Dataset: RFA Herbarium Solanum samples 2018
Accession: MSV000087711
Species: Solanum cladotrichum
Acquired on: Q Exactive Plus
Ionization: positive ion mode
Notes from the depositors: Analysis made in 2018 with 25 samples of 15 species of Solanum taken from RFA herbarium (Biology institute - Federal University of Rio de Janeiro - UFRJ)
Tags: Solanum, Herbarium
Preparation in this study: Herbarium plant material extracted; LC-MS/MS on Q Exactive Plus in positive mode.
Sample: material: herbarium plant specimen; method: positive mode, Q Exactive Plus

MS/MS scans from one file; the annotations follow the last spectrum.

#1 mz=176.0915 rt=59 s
(176.0914,14) [precursor]; (134.0810,4) [C5H12NO3+ (loss of C2H2O)]; (130.0861,100) [C6H12NO2+ (loss of CH2O2)]; (116.0706,7) [C5H10NO2+ (loss of C2H4O2)]; (88.0759,3) [C4H10NO+ (loss of C3H4O3)]; (84.0811,8) [C5H10N+ (loss of C2H4O4)]; (70.0656,6) [C4H8N+ (loss of C3H6O4)]
#2 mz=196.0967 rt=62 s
(196.0964,100) [precursor]; (178.0855,2) [C10H12NO2+ (loss of H2O)]; (178.0497,1); (165.0544,6) [C9H9O3+ (loss of CH5N)]; (151.0747,1); (150.0909,8) [C9H12NO+ (loss of CH2O2)]; (140.0339,3) [C6H6NO3+ (loss of C4H8)]; (121.0647,35) [C8H9O+ (loss of C2H5NO2)]; (113.9636,2); (110.0601,4) [C6H8NO+ (loss of C4H6O2)]; (96.0446,14) [C5H6NO+ (loss of C5H8O2)]; (87.0443,2) [C4H7O2+ (loss of C6H7NO)]; (81.0337,1); (70.0655,2) [C4H8N+ (loss of C6H6O3)]
#3 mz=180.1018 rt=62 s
(180.1013,100) [precursor]; (163.0749,9) [C10H11O2+ (loss of NH3)]; (162.0905,2) [C10H12NO+ (loss of H2O)]; (152.0704,1); (145.0644,2) [C10H9O+ (loss of H2O + NH3)]; (140.0337,1); (137.0595,1) [C8H9O2+ (loss of C2H5N)]; (136.0752,1); (134.0962,22) [C9H12N+ (loss of CH2O2)]; (124.0394,1); (121.0646,3) [C8H9O+ (loss of C2H5NO)]; (94.0654,1); (88.0397,2); (70.0656,1)
#4 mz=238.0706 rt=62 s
(238.0699,100) [precursor]; (210.0758,8) [C10H12NO4+ (loss of CO)]; (192.1009,13); (192.0650,65) [C10H10NO3+ (loss of CH2O2)]; (164.0702,21) [C9H10NO2+ (loss of C2H2O3)]; (154.0496,21) [C7H8NO3+ (loss of C4H4O2)]; (142.0495,11) [C6H8NO3+ (loss of C5H4O2)]; (130.0495,7) [C5H8NO3+ (loss of C6H4O2)]; (121.0648,9) [C8H9O+ (loss of C3H3NO4)]; (114.0548,4) [C5H8NO2+ (loss of C6H4O3)]; (109.0284,45) [C6H5O2+ (loss of C5H7NO3)]; (97.0285,10) [C5H5O2+ (loss of C6H7NO3)]; (84.0446,6) [C4H6NO+ (loss of C7H6O4)]; (81.0338,9) [C5H5O+ (loss of C6H7NO4)]
#5 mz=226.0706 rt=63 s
(226.0705,85) [precursor]; (208.0592,6) [C10H10NO4+ (loss of H2O)]; (198.0755,13) [C9H12NO4+ (loss of CO)]; (180.0650,7) [C9H10NO3+ (loss of CH2O2)]; (151.0751,4); (142.0495,3); (140.0339,100) [C6H6NO3+ (loss of C4H6O2)]; (130.0496,68) [C5H8NO3+ (loss of C5H4O2)]; (121.0647,26) [C8H9O+ (loss of C2H3NO4)]; (97.0286,31) [C5H5O2+ (loss of C5H7NO3)]; (96.0446,26) [C5H6NO+ (loss of C5H6O4)]; (87.0443,27) [C4H7O2+ (loss of C6H5NO3)]; (85.0287,8) [C4H5O2+ (loss of C6H7NO3)]; (84.0447,8) [C4H6NO+ (loss of C6H6O4)]
#6 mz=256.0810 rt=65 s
(256.0812,38) [precursor]; (238.0701,24) [C11H12NO5+ (loss of H2O)]; (226.0703,16) [C10H12NO5+ (loss of CH2O)]; (210.0760,4); (192.0650,11) [C10H10NO3+ (loss of CH2O2 + H2O)]; (180.0648,3); (164.0702,3); (142.0495,20) [C6H8NO3+ (loss of C5H6O3)]; (130.0496,17) [C5H8NO3+ (loss of C6H6O3)]; (127.0388,9) [C6H7O3+ (loss of C5H7NO3)]; (114.0549,5) [C5H8NO2+ (loss of C6H6O4)]; (109.0285,4) [C6H5O2+ (loss of C5H9NO4)]; (97.0286,100) [C5H5O2+ (loss of C6H9NO4)]; (84.0445,5) [C4H6NO+ (loss of C7H8O5)]
#7 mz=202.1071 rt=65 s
(202.1068,100) [precursor]; (184.0962,8) [C9H14NO3+ (loss of H2O)]; (184.0601,13); (156.1014,12) [C8H14NO2+ (loss of CH2O2)]; (156.0651,11) [C7H10NO3+ (loss of C2H6O)]; (142.1218,2); (142.0859,32) [C7H12NO2+ (loss of C2H4O2)]; (142.0496,6) [C6H8NO3+ (loss of C3H8O)]; (138.0546,2) [C7H8NO2+ (loss of C2H8O2)]; (128.0704,21) [C6H10NO2+ (loss of C3H6O2)]; (114.0548,1); (84.0809,1) [C5H10N+ (loss of C4H6O4)]; (84.0446,1) [C4H6NO+ (loss of C5H10O3)]; (70.0654,1)
#8 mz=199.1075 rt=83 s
(199.1073,100) [precursor]; (181.0968,43) [C9H13N2O2+ (loss of H2O)]; (163.0862,39) [C9H11N2O+ (loss of 2 H2O)]; (158.0031,2); (153.1018,8) [C8H13N2O+ (loss of CH2O2)]; (153.0748,3); (146.9610,2); (137.0707,3) [C7H9N2O+ (loss of C2H6O2)]; (135.0912,6) [C8H11N2+ (loss of CH2O2 + H2O)]; (125.0707,4) [C6H9N2O+ (loss of C3H6O2)]; (125.0024,2); (121.0759,14) [C7H9N2+ (loss of C2H6O3)]; (74.0969,4) [C4H12N+ (loss of C5H3NO3)]; (70.0657,2) [C4H8N+ (loss of C5H7NO3)]
#9 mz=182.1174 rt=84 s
(182.1170,15) [precursor]; (164.0701,2); (159.9687,3); (151.0751,100) [C9H11O2+ (loss of CH5N)]; (141.9583,3); (119.0491,2); (113.9637,4); (72.9375,2)
#10 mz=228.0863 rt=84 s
(228.0861,100) [precursor]; (211.1067,2); (210.0763,2) [C10H12NO4+ (loss of H2O)]; (196.1085,1); (183.1122,1); (182.0813,2) [C9H12NO3+ (loss of CH2O2)]; (153.0806,1); (151.0752,1); (142.0496,31) [C6H8NO3+ (loss of C4H6O2)]; (98.0602,1); (87.0443,20) [C4H7O2+ (loss of C6H7NO3)]; (86.0603,1); (70.0654,1)
#11 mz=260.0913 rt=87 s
(260.0910,88) [precursor]; (165.0542,56) [C9H9O3+ (loss of C5H5NO)]; (147.0437,15) [C9H7O2+ (loss of C5H7NO2)]; (123.0439,18) [C7H7O2+ (loss of C7H7NO2)]; (121.0647,6) [C8H9O+ (loss of C6H5NO3)]; (119.0490,8) [C8H7O+ (loss of C6H7NO3)]; (96.0446,100) [C5H6NO+ (loss of C9H8O3)]
#12 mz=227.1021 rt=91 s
(227.1018,48) [precursor]; (209.0917,46) [C10H13N2O3+ (loss of H2O)]; (181.0966,20) [C9H13N2O2+ (loss of CH2O2)]; (167.0695,2); (142.0494,7) [C6H8NO3+ (loss of C4H7NO)]; (116.0706,54) [C5H10NO2+ (loss of C5H5NO2)]; (114.0549,3); (98.0602,100) [C5H8NO+ (loss of C5H7NO3)]; (86.0603,79) [C4H8NO+ (loss of C6H7NO3)]; (84.0447,18) [C4H6NO+ (loss of C6H9NO3)]; (70.0656,22) [C4H8N+ (loss of C6H7NO4)]

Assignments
1 (176.0915): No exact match. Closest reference: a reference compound, CCNC(CCCC(=O)O)C(=O)O ([M+H]+ 190.1074), shifted by -14.0157 (-CH2). Ion C7H14NO4+, neutral C7H13NO4. Reads as one CH2 fewer (demethylated form or lower homolog). The scaffold is a hypothesis.
2 (196.0967): Ion formula C10H14NO3+; adduct and structure open. Estimated probability 0.99.
3 (180.1018): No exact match. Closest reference: Phenylalanine, NC(Cc1ccccc1)C(=O)O ([M+H]+ 166.0863), shifted by +14.0157 (+CH2). Ion C10H14NO2+, neutral C10H13NO2. Likely change: one more CH2 (methylated form or homolog). Treat the relationship as a lead only.
4 (238.0706): Ion formula C11H12NO5+; adduct and structure open. Class: Carboxylic acids and derivatives.
5 (226.0706): Ion formula C10H12NO5+; adduct and structure open.
6 (256.0810): Ion formula C11H14NO6+; adduct and structure open. Class: Carboxylic acids and derivatives.
7 (202.1071): Likely formula C9H15NO4 ([M+H]+, ion C9H16NO4+).
8 (199.1075): Likely formula C9H14N2O3 ([M+H]+, ion C9H15N2O3+). Class: Diazines. Estimated probability 0.97.
Possible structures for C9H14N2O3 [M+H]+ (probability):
0.26 2-Methyl-3-(2',3',4'-trihydroxybutyl)pyrazine, Cc1nccnc1CC(O)C(O)CO
0.22 4-(6-methylpyrazin-2-yl)butane-1,2,3-triol, Cc1cncc(CC(O)C(O)CO)n1
0.52 not listed
9 (182.1174): Ion formula C10H16NO2+; adduct and structure open. Estimated probability 0.97.
10 (228.0863): Likely formula C10H13NO5 ([M+H]+, ion C10H14NO5+).
11 (260.0913): Likely formula C14H14NO4 ([M]+, ion C14H14NO4+).
Possible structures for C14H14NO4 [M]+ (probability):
0.22 O=C(O)C(Cc1ccc(O)cc1)[n+]1cccc(O)c1 (in silico)
0.78 not listed
12 (227.1021): Likely formula C10H14N2O4 ([M+H]+, ion C10H15N2O4+).
